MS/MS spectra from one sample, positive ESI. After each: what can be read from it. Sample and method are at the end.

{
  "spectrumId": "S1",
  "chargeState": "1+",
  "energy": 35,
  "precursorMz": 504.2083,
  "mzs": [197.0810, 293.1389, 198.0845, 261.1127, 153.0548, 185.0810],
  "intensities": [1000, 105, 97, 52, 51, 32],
  "assignment": ["C10H13O4+", "C16H21O5+", "", "C15H17O4+", "C8H9O3+", ""]
}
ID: Ion C22H34NO12+, likely [M+NH4]+ of C22H30O12; structure open. Estimated probability 0.99. Elutes at 6.7 min.

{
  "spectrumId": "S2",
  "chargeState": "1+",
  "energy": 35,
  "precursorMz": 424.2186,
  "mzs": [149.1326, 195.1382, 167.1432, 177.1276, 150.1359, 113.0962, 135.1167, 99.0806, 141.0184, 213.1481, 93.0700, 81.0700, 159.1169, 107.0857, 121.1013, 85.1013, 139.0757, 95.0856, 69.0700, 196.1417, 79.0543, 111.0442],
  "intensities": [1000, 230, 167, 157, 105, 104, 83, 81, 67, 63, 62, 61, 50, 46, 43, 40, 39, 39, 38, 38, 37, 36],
  "assignment": ["C11H17+", "C12H19O2+", "C11H19O+", "C12H17O+", "", "C7H13O+", "C10H15+", "C6H11O+", "C6H5O4+", "C12H21O3+", "C7H9+", "C6H9+", "C12H15+", "C8H11+", "C9H13+", "C6H13+", "", "", "", "", "", ""]
}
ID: Ion C18H34NO10+, likely [M+NH4]+ of C18H30O10; structure open. Estimated probability 0.98. Elutes at 6.7 min.

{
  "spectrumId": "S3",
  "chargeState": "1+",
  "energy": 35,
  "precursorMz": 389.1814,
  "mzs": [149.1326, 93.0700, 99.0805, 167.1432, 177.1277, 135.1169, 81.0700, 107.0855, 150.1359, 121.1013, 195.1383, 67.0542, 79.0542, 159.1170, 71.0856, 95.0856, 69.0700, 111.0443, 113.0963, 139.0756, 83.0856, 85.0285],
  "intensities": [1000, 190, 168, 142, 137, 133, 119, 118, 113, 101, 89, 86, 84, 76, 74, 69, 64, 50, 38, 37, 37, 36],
  "assignment": ["C11H17+", "C7H9+", "C6H11O+", "C11H19O+", "C12H17O+", "C10H15+", "C6H9+", "C8H11+", "", "C9H13+", "C12H19O2+ (loss of C6H10O7)", "C5H7+", "C6H7+", "C12H15+", "C5H11+", "C7H11+", "C5H9+", "C6H7O2+", "", "", "", ""]
}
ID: Ion formula C18H29O9+; adduct and structure open. Estimated probability 0.99. Elutes at 6.7 min.

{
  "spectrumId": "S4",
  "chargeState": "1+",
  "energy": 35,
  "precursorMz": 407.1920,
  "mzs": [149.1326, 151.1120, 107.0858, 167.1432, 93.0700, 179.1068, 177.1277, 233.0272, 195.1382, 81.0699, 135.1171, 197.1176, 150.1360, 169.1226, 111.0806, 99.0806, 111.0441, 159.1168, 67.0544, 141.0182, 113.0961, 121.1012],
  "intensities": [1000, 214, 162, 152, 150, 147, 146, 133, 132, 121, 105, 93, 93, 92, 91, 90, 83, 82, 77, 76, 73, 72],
  "assignment": ["C11H17+", "C10H15O+", "C8H11+", "C11H19O+", "C7H9+", "C11H15O2+", "C12H17O+", "", "C12H19O2+", "C6H9+", "C10H15+", "C11H17O3+", "", "C10H17O2+", "C7H11O+", "C6H11O+", "C6H7O2+", "C12H15+", "C5H7+", "C6H5O4+", "C7H13O+", "C9H13+"]
}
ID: Ion formula C18H31O10+; adduct and structure open. Estimated probability 0.99. Elutes at 6.7 min.

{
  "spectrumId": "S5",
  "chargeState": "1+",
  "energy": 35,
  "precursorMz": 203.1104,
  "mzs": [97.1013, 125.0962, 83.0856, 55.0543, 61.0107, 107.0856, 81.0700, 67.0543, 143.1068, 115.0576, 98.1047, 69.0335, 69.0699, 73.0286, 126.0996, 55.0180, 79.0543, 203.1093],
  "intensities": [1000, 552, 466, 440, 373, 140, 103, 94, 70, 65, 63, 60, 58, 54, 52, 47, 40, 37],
  "assignment": ["C7H13+ (loss of C3H6O2S)", "C8H13O+ (loss of C2H6OS)", "C6H11+ (loss of C4H8O2S)", "C4H7+ (loss of C6H12O2S)", "C2H5S+ (loss of C8H14O2)", "C8H11+ (loss of C2H8O2S)", "C6H9+ (loss of C4H10O2S)", "C5H7+ (loss of C5H12O2S)", "C8H15O2+ (loss of C2H4S)", "C6H11S+ (loss of C4H8O2)", "", "C4H5O+ (loss of C6H14OS)", "C5H9+ (loss of C5H10O2S)", "C3H5O2+ (loss of C7H14S)", "", "C3H3O+ (loss of C7H16OS)", "", "precursor"]
}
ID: Ion formula C10H19O2S+; adduct and structure open. Estimated probability 0.98. Elutes at 6.7 min.

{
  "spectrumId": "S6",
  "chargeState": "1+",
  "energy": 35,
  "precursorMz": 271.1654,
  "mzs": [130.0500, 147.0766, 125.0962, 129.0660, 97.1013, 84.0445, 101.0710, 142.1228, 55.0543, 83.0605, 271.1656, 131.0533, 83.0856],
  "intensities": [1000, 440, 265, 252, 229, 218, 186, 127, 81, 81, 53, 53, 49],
  "assignment": ["C5H8NO3+ (loss of C8H15NO)", "C5H11N2O3+ (loss of C8H12O)", "C8H13O+ (loss of C5H10N2O3)", "C5H9N2O2+ (loss of C8H14O2)", "C7H13+ (loss of C6H10N2O4)", "C4H6NO+ (loss of C9H17NO3)", "C4H9N2O+ (loss of C9H14O3)", "C8H16NO+ (loss of C5H7NO3)", "C4H7+", "C4H7N2+ (loss of C9H16O4)", "precursor", "", "C6H11+ (loss of C7H12N2O4)"]
}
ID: Ion C13H23N2O4+, likely [M+H]+ of C13H22N2O4; structure open. Class: Carboxylic acids and derivatives. Estimated probability 0.92. Elutes at 6.8 min.

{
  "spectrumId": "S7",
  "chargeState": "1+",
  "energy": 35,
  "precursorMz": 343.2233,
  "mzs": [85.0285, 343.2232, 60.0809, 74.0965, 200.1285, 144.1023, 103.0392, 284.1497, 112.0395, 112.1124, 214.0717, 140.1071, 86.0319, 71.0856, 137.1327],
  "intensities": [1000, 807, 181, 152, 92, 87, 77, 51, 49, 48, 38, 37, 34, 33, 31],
  "assignment": ["C4H5O2+", "precursor", "C3H10N+", "", "C10H18NO3+ (loss of C7H13NO2)", "C7H14NO2+ (loss of C10H17NO3)", "", "C14H22NO5+ (loss of C3H9N)", "C5H6NO2+", "", "", "", "", "", ""]
}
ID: Level 3: related to CAR 8:1, with +C2H3NO (+57.0215 Da). That gives C17H30N2O5 ([M+H]+). The link is tentative. Elutes at 6.8 min.

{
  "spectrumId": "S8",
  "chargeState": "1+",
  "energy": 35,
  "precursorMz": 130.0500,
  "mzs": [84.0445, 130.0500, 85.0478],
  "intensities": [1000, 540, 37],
  "assignment": ["C4H6NO+ (loss of CH2O2)", "precursor", ""]
}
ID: Ion formula C5H8NO3+; adduct and structure open. Class: Carboxylic acids and derivatives. May be an in-source fragment. Estimated probability 1.00. Elutes at 6.8 min.

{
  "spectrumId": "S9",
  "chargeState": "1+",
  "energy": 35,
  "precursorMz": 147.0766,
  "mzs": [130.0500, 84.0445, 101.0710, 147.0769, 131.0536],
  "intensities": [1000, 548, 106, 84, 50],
  "assignment": ["C5H8NO3+ (loss of NH3)", "C4H6NO+ (loss of CH5NO2)", "C4H9N2O+ (loss of CH2O2)", "precursor", ""]
}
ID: Ion formula C5H11N2O3+; adduct and structure open. Class: Carboxylic acids and derivatives. May be an in-source fragment. Estimated probability 1.00. Elutes at 6.8 min.

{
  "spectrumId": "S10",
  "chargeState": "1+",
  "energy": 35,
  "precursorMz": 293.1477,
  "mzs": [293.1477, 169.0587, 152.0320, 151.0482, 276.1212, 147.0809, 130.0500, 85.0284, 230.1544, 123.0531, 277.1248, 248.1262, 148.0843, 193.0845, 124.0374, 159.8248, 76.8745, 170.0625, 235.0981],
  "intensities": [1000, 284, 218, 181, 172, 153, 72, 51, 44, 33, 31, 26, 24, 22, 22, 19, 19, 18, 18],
  "assignment": ["precursor", "C5H10N2NaO3+ (loss of C8H12O)", "C5H7NNaO3+ (loss of C8H15NO)", "C5H8N2NaO2+ (loss of C8H14O2)", "C13H19NNaO4+ (loss of NH3)", "C10H11O+ (loss of C3H11N2NaO3)", "C5H8NO3+ (loss of C8H14NNaO)", "C4H5O2+", "", "C4H8N2NaO+ (loss of C9H14O3)", "", "C12H19NNaO3+ (loss of CH3NO)", "", "C9H14NaO3+ (loss of C4H8N2O)", "C4H7NNaO2+ (loss of C9H15NO2)", "", "", "", ""]
}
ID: Ion formula C13H22N2NaO4+; adduct and structure open. Estimated probability 1.00. Elutes at 6.8 min.

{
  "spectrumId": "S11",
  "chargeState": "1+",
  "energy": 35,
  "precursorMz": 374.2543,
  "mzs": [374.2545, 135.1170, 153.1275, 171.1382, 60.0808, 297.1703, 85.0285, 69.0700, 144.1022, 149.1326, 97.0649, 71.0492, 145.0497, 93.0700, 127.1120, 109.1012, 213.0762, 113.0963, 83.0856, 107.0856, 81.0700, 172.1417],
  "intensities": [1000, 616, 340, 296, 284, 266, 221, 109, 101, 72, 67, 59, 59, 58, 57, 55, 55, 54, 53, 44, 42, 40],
  "assignment": ["precursor", "C10H15+", "C10H17O+", "C10H19O2+", "C3H10N+", "C16H25O5+ (loss of C3H11NO)", "C4H5O2+", "C5H9+", "C7H14NO2+", "C11H17+", "C6H9O+", "C4H7O+", "C6H9O4+", "C7H9+", "C8H15O+", "C8H13+", "", "C7H13O+", "C6H11+", "C8H11+", "C6H9+", ""]
}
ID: Best ion formula, uncertain: C19H36NO6+. Estimated probability 0.81. Elutes at 6.8 min.

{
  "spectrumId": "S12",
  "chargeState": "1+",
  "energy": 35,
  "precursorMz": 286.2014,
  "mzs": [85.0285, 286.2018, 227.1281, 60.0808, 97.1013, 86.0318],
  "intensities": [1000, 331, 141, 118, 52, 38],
  "assignment": ["C4H5O2+", "precursor", "C12H19O4+ (loss of C3H9N)", "C3H10N+", "C7H13+ (loss of C8H15NO4)", ""]
}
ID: Ion formula C15H28NO4+; adduct and structure open. Estimated probability 1.00. Elutes at 6.8 min.

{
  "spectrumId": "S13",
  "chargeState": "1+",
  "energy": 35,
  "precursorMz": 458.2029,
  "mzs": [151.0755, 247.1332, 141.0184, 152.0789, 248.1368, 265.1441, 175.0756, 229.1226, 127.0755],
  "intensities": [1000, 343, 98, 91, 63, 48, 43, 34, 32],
  "assignment": ["C9H11O2+", "C15H19O3+", "C6H5O4+", "", "", "C15H21O4+ (loss of C6H11NO6)", "C11H11O2+", "", ""]
}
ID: Ion C21H32NO10+, likely [M+NH4]+ of C21H28O10; structure open. Class: Organooxygen compounds. Estimated probability 1.00. Elutes at 6.8 min.
Structure candidates for C21H28O10 [M+NH4]+, most likely first: gamma-CEHC glucuronide, Cc1c(OC2OC(C(=O)O)C(O)C(O)C2O)cc2c(c1C)OC(C)(CCC(=O)O)CC2 45% | none of these 55%

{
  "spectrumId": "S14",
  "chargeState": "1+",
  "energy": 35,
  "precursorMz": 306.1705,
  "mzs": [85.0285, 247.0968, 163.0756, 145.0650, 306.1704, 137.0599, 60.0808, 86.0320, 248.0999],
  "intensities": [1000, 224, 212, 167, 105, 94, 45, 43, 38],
  "assignment": ["C4H5O2+", "C14H15O4+ (loss of C3H9N)", "C10H11O2+ (loss of C7H13NO2)", "C10H9O+ (loss of C7H15NO3)", "precursor", "C8H9O2+ (loss of C9H15NO2)", "C3H10N+", "", ""]
}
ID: Ion formula C17H24NO4+; adduct and structure open. Estimated probability 1.00. Elutes at 6.9 min.

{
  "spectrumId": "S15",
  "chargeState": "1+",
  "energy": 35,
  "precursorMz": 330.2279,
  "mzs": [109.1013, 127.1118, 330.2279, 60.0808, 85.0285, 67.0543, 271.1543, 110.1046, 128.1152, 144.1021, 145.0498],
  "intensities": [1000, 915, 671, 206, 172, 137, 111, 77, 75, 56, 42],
  "assignment": ["C8H13+", "C8H15O+", "precursor", "C3H10N+", "C4H5O2+", "C5H7+", "C14H23O5+ (loss of C3H9N)", "", "", "C7H14NO2+ (loss of C10H18O3)", "C6H9O4+ (loss of C11H23NO)"]
}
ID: Ion C17H32NO5+, likely [M+H]+ of C17H31NO5; structure open. Estimated probability 0.90. Elutes at 6.9 min.

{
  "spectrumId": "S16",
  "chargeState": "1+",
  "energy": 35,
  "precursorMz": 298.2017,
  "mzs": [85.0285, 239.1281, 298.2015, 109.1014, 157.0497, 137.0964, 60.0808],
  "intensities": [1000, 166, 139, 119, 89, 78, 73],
  "assignment": ["C4H5O2+", "C13H19O4+ (loss of C3H9N)", "precursor", "C8H13+ (loss of C8H15NO4)", "C7H9O4+ (loss of C9H19N)", "C9H13O+ (loss of C7H15NO3)", "C3H10N+"]
}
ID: acylcarnitine; CAR 9:2; C16H27NO4; [M+H]+. The chain is known only by its carbons and double bonds. Elutes at 7.0 min.

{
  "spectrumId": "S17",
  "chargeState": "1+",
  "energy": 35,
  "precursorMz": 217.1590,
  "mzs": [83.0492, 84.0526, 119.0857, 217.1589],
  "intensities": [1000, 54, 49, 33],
  "assignment": ["C5H7O+ (loss of C10H14)", "", "C9H11+ (loss of C6H10O)", "precursor"]
}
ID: Ion formula C15H21O+; adduct and structure open. Class: Prenol lipids. Estimated probability 1.00. Elutes at 7.0 min.

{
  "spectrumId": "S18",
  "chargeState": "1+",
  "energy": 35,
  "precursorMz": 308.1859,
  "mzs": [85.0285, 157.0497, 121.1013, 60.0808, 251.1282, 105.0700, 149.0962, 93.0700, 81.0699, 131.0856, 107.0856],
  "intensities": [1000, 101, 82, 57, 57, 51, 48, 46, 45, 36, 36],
  "assignment": ["C4H5O2+", "C7H9O4+ (loss of C10H17N)", "C9H13+ (loss of C8H13NO4)", "C3H10N+", "C14H19O4+ (loss of C3H7N)", "C8H9+", "C10H13O+ (loss of C7H13NO3)", "C7H9+", "C6H9+", "", ""]
}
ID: Ion formula C17H26NO4+; adduct and structure open. Class: Fatty Acyls. Estimated probability 1.00. Elutes at 7.0 min.

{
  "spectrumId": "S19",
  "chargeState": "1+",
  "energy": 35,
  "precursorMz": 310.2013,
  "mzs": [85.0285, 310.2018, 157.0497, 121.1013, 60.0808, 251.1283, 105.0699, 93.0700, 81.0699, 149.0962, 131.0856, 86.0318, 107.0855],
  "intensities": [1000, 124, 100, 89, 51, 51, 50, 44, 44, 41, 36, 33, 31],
  "assignment": ["C4H5O2+", "precursor", "C7H9O4+ (loss of C10H19N)", "C9H13+ (loss of C8H15NO4)", "C3H10N+", "C14H19O4+ (loss of C3H9N)", "C8H9+", "C7H9+", "C6H9+", "C10H13O+ (loss of C7H15NO3)", "", "", ""]
}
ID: acylcarnitine; CAR 10:3; C17H27NO4; [M+H]+. Elutes at 7.0 min.

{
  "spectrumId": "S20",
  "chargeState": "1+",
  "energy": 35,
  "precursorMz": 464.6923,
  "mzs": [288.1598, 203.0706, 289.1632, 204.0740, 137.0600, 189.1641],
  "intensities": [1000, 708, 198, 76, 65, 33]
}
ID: No annotation. Elutes at 7.0 min.

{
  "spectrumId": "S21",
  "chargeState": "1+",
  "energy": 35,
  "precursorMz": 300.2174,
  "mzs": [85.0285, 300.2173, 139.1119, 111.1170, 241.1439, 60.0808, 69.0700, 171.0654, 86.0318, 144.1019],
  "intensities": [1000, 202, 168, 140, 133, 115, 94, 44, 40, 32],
  "assignment": ["C4H5O2+", "precursor", "C9H15O+ (loss of C7H15NO3)", "C8H15+ (loss of C8H15NO4)", "C13H21O4+ (loss of C3H9N)", "C3H10N+", "C5H9+", "C8H11O4+ (loss of C8H19N)", "", ""]
}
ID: acylcarnitine; CAR 9:1; C16H29NO4; [M+H]+. Elutes at 7.0 min.

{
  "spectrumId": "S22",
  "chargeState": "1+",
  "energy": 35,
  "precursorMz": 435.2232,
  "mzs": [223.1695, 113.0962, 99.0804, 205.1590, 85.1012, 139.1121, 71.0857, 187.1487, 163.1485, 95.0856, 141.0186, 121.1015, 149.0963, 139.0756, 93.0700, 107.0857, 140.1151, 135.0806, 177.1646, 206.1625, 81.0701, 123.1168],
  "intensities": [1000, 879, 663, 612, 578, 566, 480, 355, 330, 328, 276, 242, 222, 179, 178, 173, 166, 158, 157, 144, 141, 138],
  "assignment": ["C14H23O2+", "C7H13O+", "C6H11O+", "C14H21O+", "C6H13+", "C9H15O+", "C5H11+", "C14H19+", "C12H19+", "C7H11+", "C6H5O4+", "C9H13+", "C10H13O+", "C8H11O2+", "C7H9+", "C8H11+", "", "C9H11O+", "C13H21+", "", "C6H9+", "C9H15+"]
}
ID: Ion C20H35O10+, likely [M+H]+ of C20H34O10; structure open. Estimated probability 0.89. Elutes at 7.0 min.

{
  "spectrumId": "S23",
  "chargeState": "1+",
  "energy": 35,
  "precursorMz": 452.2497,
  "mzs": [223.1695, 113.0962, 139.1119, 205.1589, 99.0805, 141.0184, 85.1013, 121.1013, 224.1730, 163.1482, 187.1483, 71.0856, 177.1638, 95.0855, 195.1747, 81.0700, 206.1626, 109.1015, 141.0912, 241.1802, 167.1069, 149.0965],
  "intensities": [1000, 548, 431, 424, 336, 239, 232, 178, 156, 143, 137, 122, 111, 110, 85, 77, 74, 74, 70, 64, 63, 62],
  "assignment": ["C14H23O2+", "C7H13O+", "C9H15O+", "C14H21O+", "C6H11O+", "C6H5O4+", "C6H13+", "C9H13+", "", "C12H19+", "C14H19+", "C5H11+", "C13H21+", "C7H11+", "C13H23O+", "C6H9+", "", "C8H13+", "C8H13O2+", "C14H25O3+", "C10H15O2+", "C10H13O+"]
}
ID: Ion C20H38NO10+, likely [M+NH4]+ of C20H34O10; structure open. Estimated probability 0.96. Elutes at 7.0 min.

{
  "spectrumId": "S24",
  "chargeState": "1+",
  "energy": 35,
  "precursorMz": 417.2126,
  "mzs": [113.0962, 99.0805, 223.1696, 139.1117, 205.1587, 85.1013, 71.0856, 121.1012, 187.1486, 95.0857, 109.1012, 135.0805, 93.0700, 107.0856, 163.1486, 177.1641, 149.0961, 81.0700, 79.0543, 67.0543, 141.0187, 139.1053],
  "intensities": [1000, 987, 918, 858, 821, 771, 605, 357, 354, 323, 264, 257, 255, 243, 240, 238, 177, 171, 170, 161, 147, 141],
  "assignment": ["C7H13O+", "C6H11O+", "C14H23O2+ (loss of C6H10O7)", "C9H15O+", "C14H21O+", "C6H13+", "C5H11+", "C9H13+", "C14H19+", "C7H11+", "C8H13+", "C9H11O+", "C7H9+", "C8H11+", "C12H19+", "C13H21+", "C10H13O+", "C6H9+", "C6H7+", "C5H7+", "C6H5O4+", ""]
}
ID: Ion formula C20H33O9+; adduct and structure open. Estimated probability 0.96. Elutes at 7.0 min.

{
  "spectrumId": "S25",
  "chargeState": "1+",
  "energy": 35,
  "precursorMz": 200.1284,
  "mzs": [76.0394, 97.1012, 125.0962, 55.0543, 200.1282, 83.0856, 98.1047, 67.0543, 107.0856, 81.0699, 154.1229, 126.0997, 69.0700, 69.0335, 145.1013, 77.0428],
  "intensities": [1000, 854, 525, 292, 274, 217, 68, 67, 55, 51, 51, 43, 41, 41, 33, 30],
  "assignment": ["C2H6NO2+ (loss of C8H12O)", "C7H13+ (loss of C3H5NO3)", "C8H13O+ (loss of C2H5NO2)", "C4H7+ (loss of C6H11NO3)", "precursor", "C6H11+ (loss of C4H7NO3)", "", "C5H7+ (loss of C5H11NO3)", "C8H11+ (loss of C2H7NO3)", "C6H9+ (loss of C4H9NO3)", "C9H16NO+ (loss of CH2O2)", "", "C5H9+ (loss of C5H9NO3)", "", "", ""]
}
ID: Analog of *N=CC(=O)O with * = one 8:1 acyl chain; mass difference +2.0157, +H2. Ion C10H18NO3+, neutral C10H17NO3. The link is tentative. Elutes at 7.1 min.

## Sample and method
Mass spectrometer: Thermo Orbitrap Exploris 480
Study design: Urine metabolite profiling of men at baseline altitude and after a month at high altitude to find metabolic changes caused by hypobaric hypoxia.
Sample: run type: pooled QC; chromatography: Reversed phase; ACQUITY UPLC HSS C18 (100 x 2.1mm,1.8um); material: Urine; sample source: Solvent Mixture
Study: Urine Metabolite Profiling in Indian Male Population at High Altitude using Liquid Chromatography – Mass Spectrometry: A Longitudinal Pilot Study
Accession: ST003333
